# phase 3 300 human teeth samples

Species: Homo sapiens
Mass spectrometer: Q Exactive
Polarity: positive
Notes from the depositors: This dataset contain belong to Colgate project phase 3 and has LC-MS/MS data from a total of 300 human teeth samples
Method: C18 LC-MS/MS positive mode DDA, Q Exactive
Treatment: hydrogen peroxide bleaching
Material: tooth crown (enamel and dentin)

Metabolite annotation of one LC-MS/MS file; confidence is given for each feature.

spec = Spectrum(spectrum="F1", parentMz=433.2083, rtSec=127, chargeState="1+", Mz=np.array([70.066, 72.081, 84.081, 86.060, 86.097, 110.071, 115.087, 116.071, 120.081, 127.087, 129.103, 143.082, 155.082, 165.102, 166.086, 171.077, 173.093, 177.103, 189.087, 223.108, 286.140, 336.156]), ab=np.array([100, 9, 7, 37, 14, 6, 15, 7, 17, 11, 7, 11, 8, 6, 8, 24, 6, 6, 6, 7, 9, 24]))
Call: Fragment formulas: 86.060 C4H8NO+, 70.066 C4H8N+. Ion C21H29N4O6+, likely [M+H]+ of C21H28N4O6; structure open.
Chance of each structure for C21H28N4O6 [M+H]+: O=C(CNC(=O)C1CC(O)CN1C(=O)C1CCCN1)NC(Cc1ccccc1)C(=O)O (in silico), p=0.21; other, p=0.79

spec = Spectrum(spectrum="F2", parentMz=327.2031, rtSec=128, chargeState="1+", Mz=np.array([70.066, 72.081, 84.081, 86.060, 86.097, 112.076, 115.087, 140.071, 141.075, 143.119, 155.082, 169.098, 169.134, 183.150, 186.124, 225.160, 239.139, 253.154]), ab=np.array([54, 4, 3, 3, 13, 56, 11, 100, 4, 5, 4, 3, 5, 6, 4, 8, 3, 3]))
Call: Fragment formulas: 140.071 C7H10NO2+, 112.076 C6H10NO+. Ion C15H27N4O4+, likely [M+H]+ of C15H26N4O4; structure open. Likely class: Polypeptides.

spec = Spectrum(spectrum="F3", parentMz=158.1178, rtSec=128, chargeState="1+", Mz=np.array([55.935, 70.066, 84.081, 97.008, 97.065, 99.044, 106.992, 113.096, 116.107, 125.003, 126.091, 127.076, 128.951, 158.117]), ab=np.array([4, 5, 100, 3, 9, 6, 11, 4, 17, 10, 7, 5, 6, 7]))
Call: Ion formula C8H16NO2+; adduct and structure open.

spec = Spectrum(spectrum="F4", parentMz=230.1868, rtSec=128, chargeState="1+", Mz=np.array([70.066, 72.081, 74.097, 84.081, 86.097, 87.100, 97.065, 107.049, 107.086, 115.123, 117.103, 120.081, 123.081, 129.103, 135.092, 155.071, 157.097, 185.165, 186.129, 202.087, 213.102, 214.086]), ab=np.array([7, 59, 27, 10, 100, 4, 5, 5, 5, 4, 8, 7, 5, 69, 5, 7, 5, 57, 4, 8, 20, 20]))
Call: Peaks explained: 129.103 C6H13N2O+, 86.097 C5H12N+, 72.081 C4H10N+. Ion C11H24N3O2+, likely [M+H]+ of C11H23N3O2; structure open. Likely class: Carboxylic acids and derivatives.

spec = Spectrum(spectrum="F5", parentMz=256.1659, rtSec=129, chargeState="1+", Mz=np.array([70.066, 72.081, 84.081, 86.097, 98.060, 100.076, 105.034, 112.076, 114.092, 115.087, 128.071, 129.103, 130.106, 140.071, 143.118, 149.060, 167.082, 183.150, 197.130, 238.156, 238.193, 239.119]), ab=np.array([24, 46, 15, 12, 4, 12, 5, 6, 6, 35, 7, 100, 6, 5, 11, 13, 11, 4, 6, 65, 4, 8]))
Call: Ion C12H22N3O3+, likely [M+H]+ of C12H21N3O3; structure open.

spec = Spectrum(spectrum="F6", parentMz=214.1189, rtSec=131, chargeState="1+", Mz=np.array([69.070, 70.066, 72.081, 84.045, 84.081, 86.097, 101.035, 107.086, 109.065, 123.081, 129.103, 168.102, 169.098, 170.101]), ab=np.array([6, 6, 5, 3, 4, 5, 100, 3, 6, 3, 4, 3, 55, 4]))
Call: Fragments: 169.098 C8H13N2O2+, 101.035 C3H5N2O2+, 69.070 C5H9+. Ion C9H16N3O3+, likely [M+H]+ of C9H15N3O3; structure open. Likely class: Carboxylic acids and derivatives.

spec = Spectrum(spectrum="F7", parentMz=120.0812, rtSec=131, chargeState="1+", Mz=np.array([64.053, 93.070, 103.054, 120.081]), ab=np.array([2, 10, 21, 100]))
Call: Ion formula C8H10N+; adduct and structure open.

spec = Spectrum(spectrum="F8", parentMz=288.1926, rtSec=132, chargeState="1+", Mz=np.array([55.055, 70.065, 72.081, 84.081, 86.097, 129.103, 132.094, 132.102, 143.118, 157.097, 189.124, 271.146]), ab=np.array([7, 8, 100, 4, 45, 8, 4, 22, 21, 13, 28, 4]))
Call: Ion C13H26N3O4+, likely [M+H]+ of C13H25N3O4; structure open. Likely class: Polypeptides.
Chance of each structure for C13H25N3O4 [M+H]+: Val-Gly-Ile, CCC(C)C(NC(=O)CNC(=O)C(N)C(C)C)C(=O)O, p=0.36; Val-Gly-Leu, CC(C)CC(NC(=O)CNC(=O)C(N)C(C)C)C(=O)O, p=0.09; other, p=0.55

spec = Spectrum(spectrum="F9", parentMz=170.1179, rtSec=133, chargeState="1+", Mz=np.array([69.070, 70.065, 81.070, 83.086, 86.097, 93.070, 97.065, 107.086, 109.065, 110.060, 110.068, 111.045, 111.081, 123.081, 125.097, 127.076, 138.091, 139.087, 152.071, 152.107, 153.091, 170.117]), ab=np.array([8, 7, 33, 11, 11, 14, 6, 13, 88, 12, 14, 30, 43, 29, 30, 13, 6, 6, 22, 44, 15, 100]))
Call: Ion formula C9H16NO2+; adduct and structure open.

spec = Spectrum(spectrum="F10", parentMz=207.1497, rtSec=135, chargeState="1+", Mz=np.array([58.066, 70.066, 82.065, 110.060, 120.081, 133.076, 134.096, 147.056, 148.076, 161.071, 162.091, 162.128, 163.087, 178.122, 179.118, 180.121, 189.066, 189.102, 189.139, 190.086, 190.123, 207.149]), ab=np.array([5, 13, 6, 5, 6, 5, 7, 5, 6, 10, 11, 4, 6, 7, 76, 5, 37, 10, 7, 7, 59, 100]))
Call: Fragment formulas: 190.123 C12H16NO+, 179.118 C10H15N2O+, 70.066 C4H8N+. Ion formula C12H19N2O+; adduct and structure open.

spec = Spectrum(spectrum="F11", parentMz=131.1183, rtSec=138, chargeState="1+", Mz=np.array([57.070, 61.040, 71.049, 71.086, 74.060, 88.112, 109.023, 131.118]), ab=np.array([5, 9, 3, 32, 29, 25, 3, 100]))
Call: Assigned ions: 74.060 C3H8NO+, 71.086 C5H11+. Ion C6H15N2O+, likely [M+H]+ of C6H14N2O; structure open.
Chance of each structure for C6H14N2O [M+H]+: pentylurea, CCCCCNC(N)=O, p=0.21; 3-methylbutylurea, CC(C)CCNC(N)=O, p=0.04; other, p=0.75

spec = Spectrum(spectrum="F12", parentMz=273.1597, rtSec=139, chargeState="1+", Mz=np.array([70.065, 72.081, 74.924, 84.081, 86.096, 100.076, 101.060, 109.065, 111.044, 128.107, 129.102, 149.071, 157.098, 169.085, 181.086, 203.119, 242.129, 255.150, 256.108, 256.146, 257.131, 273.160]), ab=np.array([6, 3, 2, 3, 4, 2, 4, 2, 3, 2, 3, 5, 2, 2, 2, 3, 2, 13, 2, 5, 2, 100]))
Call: Ion formula probably C16H21N2O2+.

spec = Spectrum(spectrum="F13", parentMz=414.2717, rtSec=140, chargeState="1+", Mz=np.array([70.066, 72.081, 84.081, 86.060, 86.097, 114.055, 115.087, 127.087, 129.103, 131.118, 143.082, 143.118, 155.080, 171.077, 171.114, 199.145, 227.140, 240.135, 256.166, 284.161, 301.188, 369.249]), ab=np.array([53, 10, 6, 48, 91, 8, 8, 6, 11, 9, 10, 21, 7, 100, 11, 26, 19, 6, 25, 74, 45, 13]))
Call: Peaks explained: 171.077 C7H11N2O3+, 86.097 C5H12N+. Ion C19H36N5O5+, likely [M+H]+ of C19H35N5O5; structure open.

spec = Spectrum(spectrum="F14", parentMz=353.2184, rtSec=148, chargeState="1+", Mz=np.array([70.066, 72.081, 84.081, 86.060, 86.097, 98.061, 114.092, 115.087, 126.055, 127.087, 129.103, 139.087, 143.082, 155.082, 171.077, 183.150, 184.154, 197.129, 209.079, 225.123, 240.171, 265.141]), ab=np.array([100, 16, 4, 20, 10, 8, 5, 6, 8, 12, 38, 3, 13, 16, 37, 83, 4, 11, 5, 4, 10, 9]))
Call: Assigned ions: 183.150 C10H19N2O+, 171.077 C7H11N2O3+, 129.103 C6H13N2O+, 86.060 C4H8NO+, 72.081 C4H10N+, 70.066 C4H8N+. Ion C17H29N4O4+, likely [M+H]+ of C17H28N4O4; structure open. Likely class: Carboxylic acids and derivatives.

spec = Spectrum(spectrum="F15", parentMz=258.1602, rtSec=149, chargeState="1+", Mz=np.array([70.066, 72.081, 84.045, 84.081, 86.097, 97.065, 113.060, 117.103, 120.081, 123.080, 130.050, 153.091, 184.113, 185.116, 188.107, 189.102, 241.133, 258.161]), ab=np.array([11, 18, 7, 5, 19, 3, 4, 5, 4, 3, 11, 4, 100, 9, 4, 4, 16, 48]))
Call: Fragments: 241.133 C15H17N2O+, 184.113 C13H14N+, 86.097 C5H12N+, 72.081 C4H10N+. Ion formula probably C15H20N3O+.

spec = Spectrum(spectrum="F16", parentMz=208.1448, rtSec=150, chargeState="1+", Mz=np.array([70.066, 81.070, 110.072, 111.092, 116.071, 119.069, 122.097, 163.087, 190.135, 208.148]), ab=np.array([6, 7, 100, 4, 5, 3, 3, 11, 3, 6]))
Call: Ion C11H18N3O+, likely [M+H]+ of C11H17N3O; structure open.

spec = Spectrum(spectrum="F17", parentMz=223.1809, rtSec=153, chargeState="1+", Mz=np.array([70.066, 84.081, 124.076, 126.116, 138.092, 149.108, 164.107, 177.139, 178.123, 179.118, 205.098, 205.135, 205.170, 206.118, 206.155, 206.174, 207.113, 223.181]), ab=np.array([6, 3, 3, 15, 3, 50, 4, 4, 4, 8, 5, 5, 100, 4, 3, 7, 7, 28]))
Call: Ion C13H23N2O+, likely [M+H]+ of C13H22N2O; structure open.

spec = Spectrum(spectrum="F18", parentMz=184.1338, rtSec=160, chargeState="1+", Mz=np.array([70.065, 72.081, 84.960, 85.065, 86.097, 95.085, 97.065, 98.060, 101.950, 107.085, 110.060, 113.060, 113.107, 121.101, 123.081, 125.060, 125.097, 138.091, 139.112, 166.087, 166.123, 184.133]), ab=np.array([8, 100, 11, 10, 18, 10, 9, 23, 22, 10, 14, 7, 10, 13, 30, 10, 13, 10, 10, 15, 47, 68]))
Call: Fragments: 166.123 C10H16NO+, 123.081 C8H11O+, 72.081 C4H10N+. Ion formula C10H18NO2+; adduct and structure open.

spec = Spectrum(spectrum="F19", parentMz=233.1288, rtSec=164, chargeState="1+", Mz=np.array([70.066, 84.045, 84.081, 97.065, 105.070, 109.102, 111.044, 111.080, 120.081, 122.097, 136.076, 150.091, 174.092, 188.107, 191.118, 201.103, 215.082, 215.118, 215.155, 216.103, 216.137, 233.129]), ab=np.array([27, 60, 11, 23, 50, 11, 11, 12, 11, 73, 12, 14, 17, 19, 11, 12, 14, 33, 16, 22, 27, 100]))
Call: Ion C13H17N2O2+, likely [M+H]+ of C13H16N2O2; structure open. Likely class: Carboxylic acids and derivatives.
Chance of each structure for C13H16N2O2 [M+H]+: 5-oxo-N-(2-phenylethyl)pyrrolidine-2-carboxamide, O=C1CCC(C(=O)NCCc2ccccc2)N1, p=0.14; other, p=0.86

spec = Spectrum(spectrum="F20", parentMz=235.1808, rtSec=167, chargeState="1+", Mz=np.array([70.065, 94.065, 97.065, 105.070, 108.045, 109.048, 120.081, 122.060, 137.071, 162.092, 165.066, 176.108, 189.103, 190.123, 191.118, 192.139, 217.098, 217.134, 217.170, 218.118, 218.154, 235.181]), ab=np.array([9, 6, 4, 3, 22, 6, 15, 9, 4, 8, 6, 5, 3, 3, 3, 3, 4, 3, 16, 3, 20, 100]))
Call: Ion C14H23N2O+, likely [M+H]+ of C14H22N2O; structure open.
